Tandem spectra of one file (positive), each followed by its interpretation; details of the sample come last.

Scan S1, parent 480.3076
339.2888 999 C21H39O3+ (loss of C2H8NO4P)
97.1016 68 C7H13+
95.0859 103 C7H11+
83.0860 123 C6H11+
81.0704 101 C6H9+
69.0705 192 C5H9+
67.0548 100 C5H7+
57.0706 70 C4H9+
57.0342 62 C3H5O+
55.0550 130 C4H7+
Call: lysophosphatidylethanolamine; LPE 18:1; C23H46NO7P; [M+H]+. Observed at 2.9 min.

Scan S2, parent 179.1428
179.1429 380 C12H19O+ precursor
119.0857 160 C9H11+ (loss of C3H8O)
109.0650 615 C7H9O+ (loss of C5H10)
105.0702 161 C8H9+ (loss of C4H10O)
95.0859 314 C7H11+ (loss of C5H8O)
91.0546 302 C7H7+ (loss of C5H12O)
81.0704 999 C6H9+ (loss of C6H10O)
79.0548 417 C6H7+ (loss of C6H12O)
67.0548 421 C5H7+ (loss of C7H12O)
55.0550 252 C4H7+ (loss of C8H12O)
Call: Ion formula C12H19O+; adduct and structure open. Observed at 3.0 min.

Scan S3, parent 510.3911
510.3942 328 C26H57NO6P+ precursor
184.0733 263 C5H15NO4P+
124.9999 167 C2H6O4P+
104.1073 999 C5H14NO+
98.9845 23
86.0969 295 C5H12N+
71.0736 42
60.0815 108 C3H10N+
Call: C26H56NO6P, seen as [M+H]+: LPC O-18:0. Branching and the place of the chain on the backbone are not determined. Observed at 3.0 min.

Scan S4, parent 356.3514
338.3412 999 C22H44NO+ (loss of H2O)
321.3146 185 C22H41O+ (loss of H2O + NH3)
97.1015 180 C7H13+
95.0859 130 C7H11+
83.0860 272 C6H11+
81.0703 133 C6H9+
71.0861 116 C5H11+
69.0705 308 C5H9+
57.0706 259 C4H9+
55.0549 164 C4H7+
Call: Ion formula C22H46NO2+; adduct and structure open. Likely class: Fatty Acyls. Observed at 3.2 min.

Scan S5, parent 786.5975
184.0732 999 C5H15NO4P+
124.9999 203 C2H6O4P+
110.0715 50
98.9845 31
86.0968 337 C5H12N+
84.0812 37
72.0813 25
71.0735 32
70.0657 39
60.0814 62 C3H10N+
Call: Lipid: PC 36:2 (C44H84NO8P, [M+H]+). Observed at 3.0 min.

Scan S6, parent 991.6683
991.6705 75 C48H101N2O14P2+ precursor
496.3390 656
478.3285 53 C24H49NO6P+
184.0732 999 C5H15NO4P+
124.9998 250 C2H6O4P+
110.0714 62
104.1072 730 C5H14NO+
86.0968 456 C5H12N+
84.0812 42 C5H10N+
71.0735 42
Call: Ion formula C48H101N2O14P2+; adduct and structure open. Observed at 2.9 min.

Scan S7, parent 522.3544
522.3546 177 C26H53NO7P+ precursor
504.3443 31
184.0732 999 C5H15NO4P+
124.9999 224 C2H6O4P+
104.1072 338 C5H14NO+
98.9844 28
86.0968 346 C5H12N+
71.0735 34
60.0814 92 C3H10N+
Call: Fragments are those of a lysophosphatidylcholine. Mass fits LPC 18:1, C26H52NO7P, as [M+H]+. Observed at 2.9 min.

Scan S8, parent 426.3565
426.3571 620 C25H48NO4+ precursor
367.2832 21
144.1019 28
85.0288 999 C4H5O2+
69.0705 23
60.0815 108 C3H10N+
57.0342 25
Call: Ion formula C25H48NO4+; adduct and structure open. Likely class: Fatty Acyls. Observed at 2.9 min.

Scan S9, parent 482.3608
482.3602 331 C24H53NO6P+ precursor
184.0732 187 C5H15NO4P+
124.9999 177 C2H6O4P+
104.1072 999 C5H14NO+
98.9845 26
86.0968 283 C5H12N+
71.0735 37
60.0814 108 C3H10N+
Call: C24H52NO6P, seen as [M+H]+: LPC O-16:0. Observed at 2.9 min.

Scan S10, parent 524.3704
524.3705 251 C26H55NO7P+ precursor
506.3600 43 C26H53NO6P+ (loss of H2O)
184.0732 999 C5H15NO4P+
124.9999 220 C2H6O4P+
104.1073 510 C5H14NO+
98.9845 26
86.0968 367 C5H12N+
71.0735 37
60.0815 110 C3H10N+
Call: lysophosphatidylcholine; LPC 18:0; C26H54NO7P; [M+H]+. Observed at 3.0 min.

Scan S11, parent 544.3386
544.3391 258 C28H51NO7P+ precursor
526.3283 47 C28H49NO6P+ (loss of H2O)
485.2609 34
184.0733 999 C5H15NO4P+
124.9999 247 C2H6O4P+
104.1073 587 C5H14NO+
98.9845 34
86.0968 433 C5H12N+
71.0735 51
60.0815 109 C3H10N+
Call: lysophosphatidylcholine; LPC 20:4; C28H50NO7P; [M+H]+. Observed at 3.2 min.

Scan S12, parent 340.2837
340.2842 999 C20H38NO3+ precursor
298.2735 250 C18H36NO2+ (loss of C2H2O)
280.2630 177 C18H34NO+ (loss of C2H4O2)
97.1014 74 C7H13+
95.0858 104 C7H11+
83.0860 107 C6H11+
81.0704 98 C6H9+
69.0705 164 C5H9+
60.0451 188 C2H6NO+
55.0549 116 C4H7+
Call: Ion C20H38NO3+, likely [M+H]+ of C20H37NO3; structure open. Observed at 3.1 min.

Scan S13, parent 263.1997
263.2002 999 C17H27O2+ precursor
147.1167 233 C11H15+ (loss of C6H12O2)
133.1012 404 C10H13+ (loss of C7H14O2)
119.0857 516 C9H11+ (loss of C8H16O2)
107.0858 227 C8H11+ (loss of C9H16O2)
105.0702 528 C8H9+ (loss of C9H18O2)
93.0703 642 C7H9+ (loss of C10H18O2)
91.0546 496 C7H7+ (loss of C10H20O2)
81.0704 292 C6H9+ (loss of C11H18O2)
79.0548 418 C6H7+ (loss of C11H20O2)
Call: Ion formula C17H27O2+; adduct and structure open. Observed at 2.8 min.

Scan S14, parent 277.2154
277.2158 999 C18H29O2+ precursor
151.1118 227 C10H15O+ (loss of C8H14O)
107.0858 292 C8H11+ (loss of C10H18O2)
93.0703 562 C7H9+ (loss of C11H20O2)
91.0546 229 C7H7+ (loss of C11H22O2)
81.0704 415 C6H9+ (loss of C12H20O2)
81.0340 284 C5H5O+ (loss of C13H24O)
79.0547 395 C6H7+ (loss of C12H22O2)
69.0705 234 C5H9+
67.0548 385 C5H7+
Call: Ion formula C18H29O2+; adduct and structure open. Observed at 3.0 min.

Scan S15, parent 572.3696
572.3701 55 C30H55NO7P+ precursor
184.0733 999 C5H15NO4P+
124.9999 205 C2H6O4P+
104.1073 112 C5H14NO+
98.9845 28
86.0969 311 C5H12N+
71.0735 28
60.0815 68 C3H10N+
Call: Level 3: LPC 22:4 | C30H54NO7P | [M+H]+. Observed at 2.9 min.

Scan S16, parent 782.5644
782.5662 111 C42H82NNaO8P+ precursor
723.4943 85 C39H73NaO8P+ (loss of C3H9N)
599.5002 87 C37H68NaO4+ (loss of C5H14NO4P)
184.0733 999
146.9817 225 C2H5NaO4P+
124.9999 201
86.0969 517 C5H12N+
71.0735 70
60.0815 61 C3H10N+
57.0706 57 C4H9+
Call: Ion formula C42H82NNaO8P+; adduct and structure open. Observed at 3.2 min.

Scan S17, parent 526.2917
385.2733 999
119.0839 103
105.0684 121
95.0842 101
93.0687 152
91.0530 245
86.0953 159
81.0688 128
79.0532 175
67.0534 191 C5H7+
Call: Lipid: LPE 22:6 (C27H44NO7P, [M+H]+). Observed at 2.8 min.

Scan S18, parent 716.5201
575.5030 999 C37H67O4+ (loss of C2H8NO4P)
184.0733 329 C5H15NO4P+
110.0715 171
95.0859 254 C7H11+
86.0969 270 C5H12N+
81.0704 314 C6H9+
71.0861 149 C5H11+
70.0657 138 C4H8N+
67.0548 281 C5H7+
57.0706 202 C4H9+
Call: Ion formula C39H75NO8P+; adduct and structure open. Observed at 3.1 min.

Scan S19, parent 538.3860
538.3868 408 C27H57NO7P+ precursor
520.3770 69 C27H55NO6P+ (loss of H2O)
184.0733 999 C5H15NO4P+
124.9999 274 C2H6O4P+
104.1073 925 C5H14NO+
98.9844 38
86.0969 478 C5H12N+
71.0735 48
60.0815 159 C3H10N+
57.0706 40 C4H9+
Call: [M+H]+ of LPC 19:0, C27H56NO7P (rule-based lipid annotation). Observed at 3.1 min.

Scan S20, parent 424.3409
424.3416 768 C25H46NO4+ precursor
144.1020 34
95.0858 34
85.0289 999 C4H5O2+
83.0860 34
81.0704 42 C6H9+
69.0705 71 C5H9+
67.0549 28
60.0815 137 C3H10N+
55.0550 48 C4H7+
Call: Ion formula C25H46NO4+; adduct and structure open. Likely class: Fatty Acyls. Observed at 2.9 min.

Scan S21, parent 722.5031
291.2314 288 C19H31O2+
177.1122 286 C8H17O4+
133.0860 730 C6H13O3+
110.0715 642
89.0601 999 C4H9O2+
86.0969 566
84.0812 434
72.0814 349
71.0861 424 C5H11+
70.0657 326
Call: Ion formula C37H72NO12+; adduct and structure open. Likely class: Phenol ethers. Observed at 3.0 min.

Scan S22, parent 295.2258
277.2157 999 C18H29O2+ (loss of H2O)
179.1428 309 C12H19O+ (loss of C6H12O2)
93.0703 487 C7H9+
81.0703 492 C6H9+
81.0340 306 C5H5O+
79.0547 345 C6H7+
71.0862 300 C5H11+
69.0704 295 C5H9+
67.0548 526 C5H7+
55.0549 291 C4H7+
Call: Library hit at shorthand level: FA 18:3;O | C18H30O3 | [M+H]+. (fatty acid). Observed at 3.2 min.

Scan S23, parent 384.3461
338.3412 999 C22H44NO+ (loss of CH2O2)
321.3145 175 C22H41O+ (loss of CH5NO2)
303.3045 100 C22H39+ (loss of CH7NO3)
97.1015 147 C7H13+
95.0859 142 C7H11+
83.0860 210 C6H11+
81.0704 137 C6H9+
69.0705 255 C5H9+
57.0706 192 C4H9+
55.0550 136 C4H7+
Call: Ion C23H46NO3+, likely [M+H]+ of C23H45NO3; structure open. Likely class: Fatty Acyls. Observed at 3.3 min.

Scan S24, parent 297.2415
279.2314 999 C18H31O2+ (loss of H2O)
183.1379 965 C11H19O2+ (loss of C7H14O)
109.1015 311 C8H13+ (loss of C10H20O3)
95.0859 668 C7H11+
93.0703 281 C7H9+
83.0860 281 C6H11+
81.0704 678 C6H9+
71.0861 340 C5H11+
69.0705 407 C5H9+
67.0548 537 C5H7+
Call: Ion formula C18H33O3+; adduct and structure open. Observed at 3.0 min.

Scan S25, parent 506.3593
506.3602 339 C26H53NO6P+ precursor
184.0733 173 C5H15NO4P+
124.9999 164 C2H6O4P+
104.1073 999 C5H14NO+
98.9844 25
86.0969 283 C5H12N+
81.0704 26
71.0736 43
67.0549 25
60.0815 115 C3H10N+
Call: Ion C26H53NO6P+, likely [M+H]+ of C26H52NO6P; structure open. Observed at 2.9 min.

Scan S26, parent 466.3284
466.3289 795 C23H49NO6P+ precursor
448.3182 350 C23H47NO5P+ (loss of H2O)
312.3256 470 C20H42NO+ (loss of C3H7O5P)
294.3151 999 C20H40N+ (loss of C3H9O6P)
155.0104 94 C3H8O5P+
98.9845 97 H4O4P+
84.0812 255 C5H10N+
69.0705 80 C5H9+
57.0706 62 C4H9+
55.0550 83 C4H7+
Call: Ion C23H49NO6P+, likely [M+H]+ of C23H48NO6P; structure open. Likely class: Glycerophospholipids. Observed at 3.0 min.

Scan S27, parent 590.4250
573.3992 390 C31H57O9+ (loss of NH3)
291.2314 385 C19H31O2+
247.2053 204 C17H27O+
177.1122 288
133.0860 693
121.0650 263 C8H9O+
89.0601 999
85.1016 224 C6H13+
71.0861 467 C5H11+
57.0706 276 C4H9+
Call: Ion formula C31H60NO9+; adduct and structure open. Observed at 3.0 min.

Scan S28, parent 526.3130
421.2706 216 C21H42O6P+ (loss of C3H7NO3)
385.2729 253 C18H42O6P+ (loss of C6H7NO3)
341.3043 999 C21H41O3+ (loss of C3H8NO6P)
155.0103 239 C3H8O5P+
106.0502 287 C3H8NO3+
98.9846 326 H4O4P+
88.0398 732 C3H6NO2+
86.0969 157 C5H12N+
71.0862 187 C5H11+
57.0706 279 C4H9+
Call: Lipid LPS 18:0 (C24H48NO9P, [M+H]+); chains and positions are not fixed. Observed at 2.9 min.

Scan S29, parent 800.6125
184.0732 999 C5H15NO4P+
124.9999 202 C2H6O4P+
110.0715 35
104.1073 26
98.9845 28
86.0968 330 C5H12N+
84.0812 29
71.0735 31
70.0657 31
60.0814 62 C3H10N+
Call: Ion formula C45H87NO8P+; adduct and structure open. Likely class: Glycerophospholipids. Observed at 3.2 min.

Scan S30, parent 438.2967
438.2974 760 C21H45NO6P+ precursor
420.2867 339 C21H43NO5P+ (loss of H2O)
284.2943 498 C18H38NO+ (loss of C3H7O5P)
266.2838 999 C18H36N+ (loss of C3H9O6P)
155.0102 97 C3H8O5P+
98.9845 75 H4O4P+
84.0812 269 C5H10N+
69.0705 85
56.0502 63
55.0550 91
Call: [M+H]+ of LPE O-16:1, C21H44NO6P; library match, given at the level the spectrum supports. The chain is known only by its carbons and double bonds. Observed at 2.9 min.

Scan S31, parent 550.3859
550.3868 385 C28H57NO7P+ precursor
532.3751 68 C28H55NO6P+ (loss of H2O)
184.0733 999 C5H15NO4P+
124.9999 260 C2H6O4P+
104.1073 877 C5H14NO+
98.9845 32
86.0969 490 C5H12N+
71.0735 51
60.0815 149 C3H10N+
Call: lysophosphatidylcholine; LPC 20:1; C28H56NO7P; [M+H]+. Observed at 3.0 min.

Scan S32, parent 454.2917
393.2397 63 C19H38O6P+ (loss of C2H7NO)
313.2731 999 C19H37O3+ (loss of C2H8NO4P)
282.2787 124 C18H36NO+ (loss of C3H9O6P)
95.0859 81 C7H11+
85.1016 73 C6H13+
85.0289 111 C4H5O2+
83.0861 57 C6H11+
71.0861 101 C5H11+
62.0607 190 C2H8NO+
57.0706 179 C4H9+
Call: [M+H]+ of LPE 16:0, C21H44NO7P (rule-based lipid annotation). Observed at 3.2 min.

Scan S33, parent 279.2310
279.2313 400 C18H31O2+ precursor
137.1325 142 C10H17+ (loss of C8H14O2)
123.1170 139 C9H15+ (loss of C9H16O2)
109.1014 266 C8H13+ (loss of C10H18O2)
107.0859 93 C8H11+ (loss of C10H20O2)
95.0859 878 C7H11+ (loss of C11H20O2)
93.0703 137 C7H9+ (loss of C11H22O2)
81.0704 999 C6H9+ (loss of C12H22O2)
79.0548 135 C6H7+
67.0549 980 C5H7+
Call: Ion formula C18H31O2+; adduct and structure open. Observed at 2.9 min.

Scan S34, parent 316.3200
316.3206 999 C19H42NO2+ precursor
134.1177 49
110.0714 42
106.0866 217
98.0967 46
88.0761 166
86.0970 78
71.0862 53 C5H11+
70.0657 111
57.0706 115 C4H9+
Call: Ion formula C19H42NO2+; adduct and structure open. Observed at 3.2 min.

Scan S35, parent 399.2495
399.2510 181 C18H40O7P+ precursor
299.1613 615 C12H28O6P+ (loss of C6H12O)
199.0730 999 C6H16O5P+
143.0103 100 C2H8O5P+
101.0964 279 C6H13O+
98.9845 206 H4O4P+
83.0860 224 C6H11+
59.0499 50 C3H7O+
57.0706 747 C4H9+
55.0550 280 C4H7+
Call: Neutral formula C18H39O7P ([M+H]+); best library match Tri(butoxyethyl)phosphate, SMILES CCCCOCCOP(=O)(OCCOCCCC)OCCOCCCC. Compound class: Organic phosphoric acids and derivatives. Observed at 3.0 min.

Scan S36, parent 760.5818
760.5818 22 C42H83NO8P+ precursor
184.0733 999 C5H15NO4P+
124.9999 201 C2H6O4P+
104.1073 20
98.9845 30
86.0969 298 C5H12N+
71.0735 29
60.0815 59 C3H10N+
Call: phosphatidylcholine; PC 34:1; C42H82NO8P; [M+H]+. Only the total of carbons and double bonds is known. Observed at 3.3 min.

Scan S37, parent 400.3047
383.2789 185 C22H39O5+ (loss of NH3)
311.2939 268 C20H39O2+ (loss of C2H3NO3)
271.1537 940 C14H23O5+ (loss of C8H19N)
165.0910 159 C10H13O2+
121.0649 325 C8H9O+
93.0703 97 C7H9+
89.0602 222
85.0289 999 C4H5O2+
60.0815 90 C3H10N+
57.0706 382 C4H9+
Call: Lipid: CAR 15:1;O (C22H41NO5, [M+H]+). Observed at 3.0 min.

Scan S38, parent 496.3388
496.3393 319 C24H51NO7P+ precursor
478.3290 59 C24H49NO6P+ (loss of H2O)
184.0733 999 C5H15NO4P+
124.9999 247 C2H6O4P+
104.1073 762 C5H14NO+
98.9845 28
86.0969 445 C5H12N+
71.0736 40
60.0815 134 C3H10N+
57.0706 32
Call: Fragments are those of a lysophosphatidylcholine. Mass fits LPC 16:0, C24H50NO7P, as [M+H]+. Observed at 3.0 min.

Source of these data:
Organism or sample type: Golden Syrian hamster
Instrument: Q Exactive Plus
Method: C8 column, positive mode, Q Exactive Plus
Material: spleen
Treatment: antibiotics
Health: infected with Leishmania donovani
Project: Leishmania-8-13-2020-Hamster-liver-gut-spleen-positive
